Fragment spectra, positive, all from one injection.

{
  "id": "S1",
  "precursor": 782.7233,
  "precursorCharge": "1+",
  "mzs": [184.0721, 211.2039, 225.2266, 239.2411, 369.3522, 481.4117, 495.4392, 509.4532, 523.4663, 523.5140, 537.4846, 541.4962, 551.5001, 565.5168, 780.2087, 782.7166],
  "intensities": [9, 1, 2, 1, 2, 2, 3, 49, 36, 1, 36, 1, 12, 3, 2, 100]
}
Fragments: 551.5001 C35H67O4+, 537.4846 C34H65O4+, 509.4532 C32H61O4+, 495.4392 C31H59O4+. triacylglycerol; TG 45:0; C48H92O6; [M+NH4]+. Only the total of carbons and double bonds is known. It comes off at 612 s.

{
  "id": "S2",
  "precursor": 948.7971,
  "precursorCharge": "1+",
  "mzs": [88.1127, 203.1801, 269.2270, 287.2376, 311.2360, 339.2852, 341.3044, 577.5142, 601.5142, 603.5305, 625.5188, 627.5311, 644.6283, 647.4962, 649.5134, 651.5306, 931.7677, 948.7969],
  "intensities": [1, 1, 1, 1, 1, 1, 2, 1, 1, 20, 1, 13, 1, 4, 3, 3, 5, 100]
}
Peaks explained: 627.5311 C41H71O4+, 603.5305 C39H71O4+. Composition C61H106NO6+; not identified further. Class: Glycerolipids. Confidence 1.00. It comes off at 624 s.

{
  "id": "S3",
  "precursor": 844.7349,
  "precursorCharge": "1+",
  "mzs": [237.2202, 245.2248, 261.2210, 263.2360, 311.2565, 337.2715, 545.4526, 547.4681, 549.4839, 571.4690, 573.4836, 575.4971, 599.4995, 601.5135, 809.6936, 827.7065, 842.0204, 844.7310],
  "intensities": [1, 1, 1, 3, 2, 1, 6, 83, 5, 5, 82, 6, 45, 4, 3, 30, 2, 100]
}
Level 3: TG 50:4 | C53H94O6 | [M+NH4]+. It comes off at 598 s.

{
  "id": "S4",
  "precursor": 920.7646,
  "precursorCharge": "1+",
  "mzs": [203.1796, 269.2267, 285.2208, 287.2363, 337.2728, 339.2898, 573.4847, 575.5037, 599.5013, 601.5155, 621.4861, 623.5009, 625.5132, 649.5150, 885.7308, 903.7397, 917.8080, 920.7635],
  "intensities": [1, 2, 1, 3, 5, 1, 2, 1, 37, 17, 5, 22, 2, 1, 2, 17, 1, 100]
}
Main product ions: 903.7397 C59H99O6+, 623.5009 C41H67O4+, 621.4861 C41H65O4+, 601.5155 C39H69O4+, 599.5013 C39H67O4+, 337.2728 C21H37O3+. [M+NH4]+ of TG 56:8, C59H98O6 (rule-based lipid annotation). It comes off at 602 s.

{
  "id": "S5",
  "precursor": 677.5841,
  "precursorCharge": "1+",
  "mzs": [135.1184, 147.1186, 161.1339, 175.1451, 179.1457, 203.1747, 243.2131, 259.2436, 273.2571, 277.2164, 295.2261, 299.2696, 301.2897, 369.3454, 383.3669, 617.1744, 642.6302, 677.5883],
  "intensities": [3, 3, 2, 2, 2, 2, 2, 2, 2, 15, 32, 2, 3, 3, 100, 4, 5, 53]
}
Fragments: 383.3669 C28H47+, 295.2261 C18H31O3+, 277.2164 C18H29O2+. Likely formula C46H76O3 ([M+H]+, ion C46H77O3+). Class: Steroids and steroid derivatives. Confidence 0.98. It comes off at 579 s.
Candidates for C46H76O3 [M+H]+, with the chance of each: CCCCCc1oc(CCCCCCC(=O)OC2CCC3(C)C(=CCC4C3CCC3(C)C(C(C)CCCCC(C)C)CCC43)C2)c(C)c1C (in silico), p=0.07 | CCCCCC(=O)C=CC=CCCCCCCCC(=O)OC1CCC2(C)C(=CCC3C2CCC2(C)C(C(C)CCCCC(C)C)CCC32)C1 (in silico), p=0.03 | something else, p=0.90

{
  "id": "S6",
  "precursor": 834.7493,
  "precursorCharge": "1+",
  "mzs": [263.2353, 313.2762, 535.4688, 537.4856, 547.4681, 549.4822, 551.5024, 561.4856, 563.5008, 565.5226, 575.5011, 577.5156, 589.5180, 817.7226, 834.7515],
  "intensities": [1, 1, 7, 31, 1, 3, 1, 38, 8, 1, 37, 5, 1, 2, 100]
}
Lipid: TG 49:2 (C52H96O6, [M+NH4]+). It comes off at 620 s.

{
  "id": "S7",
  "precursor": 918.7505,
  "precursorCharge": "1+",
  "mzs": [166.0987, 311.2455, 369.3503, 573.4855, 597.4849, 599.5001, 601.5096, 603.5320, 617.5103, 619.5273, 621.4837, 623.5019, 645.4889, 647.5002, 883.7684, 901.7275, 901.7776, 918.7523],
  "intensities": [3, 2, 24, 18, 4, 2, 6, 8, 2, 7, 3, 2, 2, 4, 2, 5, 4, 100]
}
Main product ions: 573.4855 C37H65O4+, 369.3503 C27H45+. Composition C59H100NO6+; not identified further. Confidence 0.98. It comes off at 596 s.

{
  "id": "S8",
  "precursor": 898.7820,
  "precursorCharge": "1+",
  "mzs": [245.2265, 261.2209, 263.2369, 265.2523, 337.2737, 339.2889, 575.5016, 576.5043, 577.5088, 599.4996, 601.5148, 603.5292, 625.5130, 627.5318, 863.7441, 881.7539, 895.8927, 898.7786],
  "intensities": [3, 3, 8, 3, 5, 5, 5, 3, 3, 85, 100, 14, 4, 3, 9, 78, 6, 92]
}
Main product ions: 881.7539 C57H101O6+, 863.7441 C57H99O5+, 601.5148 C39H69O4+, 599.4996 C39H67O4+. Lipid: TG 54:5 (C57H100O6, [M+NH4]+). It comes off at 616 s.

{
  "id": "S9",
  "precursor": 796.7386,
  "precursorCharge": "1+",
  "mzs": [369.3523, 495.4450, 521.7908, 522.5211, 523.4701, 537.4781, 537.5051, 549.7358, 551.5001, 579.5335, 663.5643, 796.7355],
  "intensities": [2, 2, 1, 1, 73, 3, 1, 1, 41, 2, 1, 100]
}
Assigned ions: 551.5001 C35H67O4+, 523.4701 C33H63O4+. [M+NH4]+ of TG 46:0, C49H94O6 (rule-based lipid annotation). It comes off at 622 s.

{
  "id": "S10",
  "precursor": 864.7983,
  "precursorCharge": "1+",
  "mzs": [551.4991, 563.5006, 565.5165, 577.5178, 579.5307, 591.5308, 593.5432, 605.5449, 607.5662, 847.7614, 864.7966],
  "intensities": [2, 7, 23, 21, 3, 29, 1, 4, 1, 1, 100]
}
Peaks explained: 591.5308 C38H71O4+, 577.5178 C37H69O4+, 565.5165 C36H69O4+. Level 3: TG 51:1 | C54H102O6 | [M+NH4]+. It comes off at 646 s.

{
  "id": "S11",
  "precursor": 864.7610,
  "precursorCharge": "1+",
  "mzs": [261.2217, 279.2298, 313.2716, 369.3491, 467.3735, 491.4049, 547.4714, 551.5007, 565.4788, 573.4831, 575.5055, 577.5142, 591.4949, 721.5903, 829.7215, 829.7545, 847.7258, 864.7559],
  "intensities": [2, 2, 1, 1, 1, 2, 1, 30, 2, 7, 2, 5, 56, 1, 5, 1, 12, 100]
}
Level 4: C53H102NO7+. It comes off at 583 s.

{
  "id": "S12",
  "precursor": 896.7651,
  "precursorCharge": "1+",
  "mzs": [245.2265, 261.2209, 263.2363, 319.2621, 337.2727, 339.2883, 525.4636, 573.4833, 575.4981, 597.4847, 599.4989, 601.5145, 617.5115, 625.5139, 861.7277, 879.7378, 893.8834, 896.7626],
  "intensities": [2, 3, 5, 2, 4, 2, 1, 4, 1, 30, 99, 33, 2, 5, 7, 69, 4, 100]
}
Main product ions: 879.7378 C57H99O6+, 861.7277 C57H97O5+, 597.4847 C39H65O4+, 263.2363 C18H31O+. Level 3: TG 54:6 | C57H98O6 | [M+NH4]+. It comes off at 605 s.

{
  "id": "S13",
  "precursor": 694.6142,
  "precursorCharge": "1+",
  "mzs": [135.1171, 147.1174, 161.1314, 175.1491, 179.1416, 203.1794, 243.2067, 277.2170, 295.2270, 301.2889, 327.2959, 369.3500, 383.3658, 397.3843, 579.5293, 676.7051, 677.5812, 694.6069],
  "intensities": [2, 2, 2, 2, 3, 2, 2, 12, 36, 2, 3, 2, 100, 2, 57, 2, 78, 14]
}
Main product ions: 383.3658 C28H47+, 295.2270 C18H31O3+, 277.2170 C18H29O2+. Likely formula C46H76O3 ([M+NH4]+, ion C46H80NO3+). Confidence 0.98. It comes off at 580 s.
Candidates for C46H76O3 [M+NH4]+, with the chance of each: CCCCCc1oc(CCCCCCC(=O)OC2CCC3(C)C(=CCC4C3CCC3(C)C(C(C)CCCCC(C)C)CCC43)C2)c(C)c1C (in silico), p=0.11 | CCCCCCc1cc(C)c(CCCCCCC(=O)OC2CCC3(C)C(=CCC4C3CCC3(C)C(C(C)CCCCC(C)C)CCC43)C2)o1 (in silico), p=0.04 | something else, p=0.85

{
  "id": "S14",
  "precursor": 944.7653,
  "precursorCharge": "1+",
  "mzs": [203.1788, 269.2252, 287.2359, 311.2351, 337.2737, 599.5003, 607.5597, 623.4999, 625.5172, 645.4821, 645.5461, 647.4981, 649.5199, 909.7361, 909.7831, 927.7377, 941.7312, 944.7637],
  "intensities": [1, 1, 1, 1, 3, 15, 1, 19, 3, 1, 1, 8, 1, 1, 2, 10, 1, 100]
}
Fragment formulas: 623.4999 C41H67O4+, 599.5003 C39H67O4+. Level 3: TG 58:10 | C61H98O6 | [M+NH4]+. Sum composition; the individual chains are not resolved. It comes off at 599 s.

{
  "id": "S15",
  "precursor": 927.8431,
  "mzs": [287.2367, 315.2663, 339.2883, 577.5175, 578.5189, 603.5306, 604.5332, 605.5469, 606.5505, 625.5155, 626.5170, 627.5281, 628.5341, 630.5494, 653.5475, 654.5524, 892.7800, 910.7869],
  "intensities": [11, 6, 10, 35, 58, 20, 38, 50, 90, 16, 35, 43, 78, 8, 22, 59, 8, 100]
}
Unknown. It comes off at 636 s.

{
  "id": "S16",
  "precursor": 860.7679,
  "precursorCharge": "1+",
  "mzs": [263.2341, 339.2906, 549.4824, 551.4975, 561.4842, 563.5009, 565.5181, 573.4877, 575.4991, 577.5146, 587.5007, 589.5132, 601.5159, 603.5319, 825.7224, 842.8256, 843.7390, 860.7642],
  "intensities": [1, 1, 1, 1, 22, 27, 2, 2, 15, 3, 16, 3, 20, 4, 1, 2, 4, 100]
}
Assigned ions: 563.5009 C36H67O4+, 561.4842 C36H65O4+. Lipid: TG 51:3 (C54H98O6, [M+NH4]+). It comes off at 623 s.

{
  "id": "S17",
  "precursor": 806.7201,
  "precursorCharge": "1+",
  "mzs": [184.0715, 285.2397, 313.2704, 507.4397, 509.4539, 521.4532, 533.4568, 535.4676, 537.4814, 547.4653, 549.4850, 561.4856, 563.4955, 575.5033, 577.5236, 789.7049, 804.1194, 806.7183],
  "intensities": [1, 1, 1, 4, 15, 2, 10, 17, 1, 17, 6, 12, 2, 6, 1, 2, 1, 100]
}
Lipid: TG 47:2 (C50H92O6, [M+NH4]+). It comes off at 602 s.

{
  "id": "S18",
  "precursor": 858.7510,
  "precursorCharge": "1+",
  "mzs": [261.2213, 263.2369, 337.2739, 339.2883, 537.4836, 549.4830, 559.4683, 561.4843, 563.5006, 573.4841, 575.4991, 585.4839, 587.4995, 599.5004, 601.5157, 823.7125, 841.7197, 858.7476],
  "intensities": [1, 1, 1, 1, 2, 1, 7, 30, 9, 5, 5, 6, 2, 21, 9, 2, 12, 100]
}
Assigned ions: 599.5004 C39H67O4+, 563.5006 C36H67O4+, 561.4843 C36H65O4+. Composition C54H100NO6+; not identified further. Confidence 1.00. It comes off at 610 s.

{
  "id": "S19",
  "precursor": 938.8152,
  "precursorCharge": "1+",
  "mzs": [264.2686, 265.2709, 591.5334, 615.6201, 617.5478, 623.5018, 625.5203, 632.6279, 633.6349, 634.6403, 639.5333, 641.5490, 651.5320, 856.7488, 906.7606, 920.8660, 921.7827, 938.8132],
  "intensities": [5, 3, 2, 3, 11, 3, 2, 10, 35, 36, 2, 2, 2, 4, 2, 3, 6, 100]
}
Fragments: 856.7488 C58H98NO3+, 641.5490 C42H73O4+, 633.6349 C46H81+, 623.5018 C41H67O4+, 617.5478 C40H73O4+, 264.2686 C18H34N+. triacylglycerol; TG 57:6; C60H104O6; [M+NH4]+. Sum composition; the individual chains are not resolved. It comes off at 634 s.

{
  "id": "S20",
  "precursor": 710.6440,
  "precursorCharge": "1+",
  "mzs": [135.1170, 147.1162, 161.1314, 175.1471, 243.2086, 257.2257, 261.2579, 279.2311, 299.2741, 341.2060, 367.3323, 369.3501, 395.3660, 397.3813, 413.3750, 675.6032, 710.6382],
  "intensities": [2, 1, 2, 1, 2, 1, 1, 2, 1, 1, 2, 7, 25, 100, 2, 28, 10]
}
Main product ions: 675.6032 C47H79O2+, 397.3813 C29H49+, 395.3660 C29H47+. Likely formula C47H80O3 ([M+NH4]+, ion C47H84NO3+). Confidence 0.97. It comes off at 577 s.
Candidates for C47H80O3 [M+NH4]+, with the chance of each: CCC=CCC=CCC=CCCCCCCCC(=O)OC1(O)CCCC2CCC3C4CCC(C(C)CCC(CC)C(C)C)C4(C)CCC3C21C, p=0.07 | CCCCCC=CC=CC(O)CCCCCCCC(=O)OC1CCC2(C)C(=CCC3C2CCC2(C)C(C(C)CCC(CC)C(C)C)CCC32)C1 (in silico), p=0.06 | CCCCCC(O)C=CC=CCCCCCCCC(=O)OC1CCC2(C)C(=CCC3C2CCC2(C)C(C(C)CCC(CC)C(C)C)CCC32)C1 (in silico), p=0.05 | CCCCCC1OC1CC=CCCCCCCCC(=O)OC1CCC2(C)C(=CCC3C2CCC2(C)C(C(C)CCC(CC)C(C)C)CCC32)C1 (in silico), p=0.04 | something else, p=0.78

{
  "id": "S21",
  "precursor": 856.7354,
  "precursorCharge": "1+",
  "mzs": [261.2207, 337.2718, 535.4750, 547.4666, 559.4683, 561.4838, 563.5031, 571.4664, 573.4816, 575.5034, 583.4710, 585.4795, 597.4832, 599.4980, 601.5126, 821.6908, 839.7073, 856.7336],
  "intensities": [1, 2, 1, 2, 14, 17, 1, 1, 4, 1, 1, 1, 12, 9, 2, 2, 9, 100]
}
Assigned ions: 839.7073 C54H95O6+, 561.4838 C36H65O4+, 559.4683 C36H63O4+, 337.2718 C21H37O3+. [M+NH4]+ of TG 51:5, C54H94O6 (rule-based lipid annotation). It comes off at 598 s.

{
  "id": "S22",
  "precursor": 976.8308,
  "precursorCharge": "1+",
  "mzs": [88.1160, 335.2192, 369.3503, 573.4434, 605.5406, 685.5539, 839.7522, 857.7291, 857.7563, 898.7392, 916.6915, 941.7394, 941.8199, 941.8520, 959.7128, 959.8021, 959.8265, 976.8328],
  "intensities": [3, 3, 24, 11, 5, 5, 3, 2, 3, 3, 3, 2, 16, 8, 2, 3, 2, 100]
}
Fragment formulas: 839.7522 C55H99O5+, 369.3503 C27H45+. Composition C63H110NO6+; not identified further. Class: Glycerolipids. Confidence 0.92. It comes off at 604 s.

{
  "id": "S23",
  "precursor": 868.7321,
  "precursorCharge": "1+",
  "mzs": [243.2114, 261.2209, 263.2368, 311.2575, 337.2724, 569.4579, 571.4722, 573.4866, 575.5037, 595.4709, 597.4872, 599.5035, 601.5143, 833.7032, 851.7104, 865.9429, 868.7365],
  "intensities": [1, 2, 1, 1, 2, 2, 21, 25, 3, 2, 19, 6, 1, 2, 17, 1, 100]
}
Fragments: 851.7104 C55H95O6+, 599.5035 C39H67O4+, 597.4872 C39H65O4+, 575.5037 C37H67O4+, 573.4866 C37H65O4+, 571.4722 C37H63O4+. [M+NH4]+ of TG 52:6, C55H94O6 (rule-based lipid annotation). It comes off at 591 s.

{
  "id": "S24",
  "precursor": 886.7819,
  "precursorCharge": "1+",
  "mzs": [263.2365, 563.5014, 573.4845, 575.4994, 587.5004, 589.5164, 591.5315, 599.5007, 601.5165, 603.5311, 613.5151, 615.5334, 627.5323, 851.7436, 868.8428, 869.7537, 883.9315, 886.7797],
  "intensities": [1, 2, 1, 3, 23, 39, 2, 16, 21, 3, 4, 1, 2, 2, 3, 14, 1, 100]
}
Assigned ions: 869.7537 C56H101O6+, 613.5151 C40H69O4+, 601.5165 C39H69O4+, 599.5007 C39H67O4+, 589.5164 C38H69O4+, 587.5004 C38H67O4+. triacylglycerol; TG 53:4; C56H100O6; [M+NH4]+. It comes off at 623 s.

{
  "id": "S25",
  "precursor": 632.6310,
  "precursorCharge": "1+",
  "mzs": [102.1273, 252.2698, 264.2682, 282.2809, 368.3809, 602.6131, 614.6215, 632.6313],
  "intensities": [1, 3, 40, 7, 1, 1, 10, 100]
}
Fragment formulas: 614.6215 C42H80NO+, 282.2809 C18H36NO+, 264.2682 C18H34N+. Composition C42H82NO2+; not identified further. Confidence 1.00. It comes off at 633 s.

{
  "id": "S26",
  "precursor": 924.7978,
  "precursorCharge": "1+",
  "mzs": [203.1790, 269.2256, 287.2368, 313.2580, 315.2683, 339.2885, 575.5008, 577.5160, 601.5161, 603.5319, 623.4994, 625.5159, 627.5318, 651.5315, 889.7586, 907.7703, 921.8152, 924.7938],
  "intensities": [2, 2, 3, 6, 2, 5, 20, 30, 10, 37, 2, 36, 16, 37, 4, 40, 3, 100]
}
Fragments: 907.7703 C59H103O6+, 603.5319 C39H71O4+. Lipid: TG 56:6 (C59H102O6, [M+NH4]+). It comes off at 624 s.

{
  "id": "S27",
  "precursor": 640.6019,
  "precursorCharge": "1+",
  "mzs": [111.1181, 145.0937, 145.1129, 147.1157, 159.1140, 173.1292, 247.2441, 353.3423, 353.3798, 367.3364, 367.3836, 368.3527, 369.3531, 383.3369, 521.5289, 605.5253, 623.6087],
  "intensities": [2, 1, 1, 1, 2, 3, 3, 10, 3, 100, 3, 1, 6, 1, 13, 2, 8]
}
Fragments: 521.5289 C35H69O2+, 367.3364 C27H43+. Composition C43H78NO2+; not identified further. Confidence 1.00. It comes off at 587 s.

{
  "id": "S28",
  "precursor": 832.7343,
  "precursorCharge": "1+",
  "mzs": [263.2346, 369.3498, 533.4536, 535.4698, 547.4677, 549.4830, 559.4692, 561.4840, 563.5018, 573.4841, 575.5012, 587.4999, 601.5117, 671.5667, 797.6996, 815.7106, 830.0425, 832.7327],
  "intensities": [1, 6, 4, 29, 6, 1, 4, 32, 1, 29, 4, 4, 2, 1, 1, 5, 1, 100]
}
Fragments: 573.4841 C37H65O4+, 561.4840 C36H65O4+, 535.4698 C34H63O4+. Level 3: TG 49:3 | C52H94O6 | [M+NH4]+. Sum composition; the individual chains are not resolved. It comes off at 602 s.

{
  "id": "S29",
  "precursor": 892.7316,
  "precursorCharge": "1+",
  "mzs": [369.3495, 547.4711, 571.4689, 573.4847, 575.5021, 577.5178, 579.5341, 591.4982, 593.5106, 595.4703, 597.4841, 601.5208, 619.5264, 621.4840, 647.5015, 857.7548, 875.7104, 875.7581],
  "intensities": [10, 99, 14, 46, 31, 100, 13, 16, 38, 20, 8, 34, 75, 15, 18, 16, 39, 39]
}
Fragments: 619.5264 C39H71O5+, 577.5178 C37H69O4+, 547.4711 C35H63O4+. Lipid: TG 54:8 (C57H94O6, [M+NH4]+). It comes off at 591 s.

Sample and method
Species: Rattus norvegicus
Material: plasma
Method: reversed phase LC-QTOF
Treatment: ad libitum feeding
Feeding state: Fast
Genotype: low capacity runner
Time: 52 weeks of diet
Data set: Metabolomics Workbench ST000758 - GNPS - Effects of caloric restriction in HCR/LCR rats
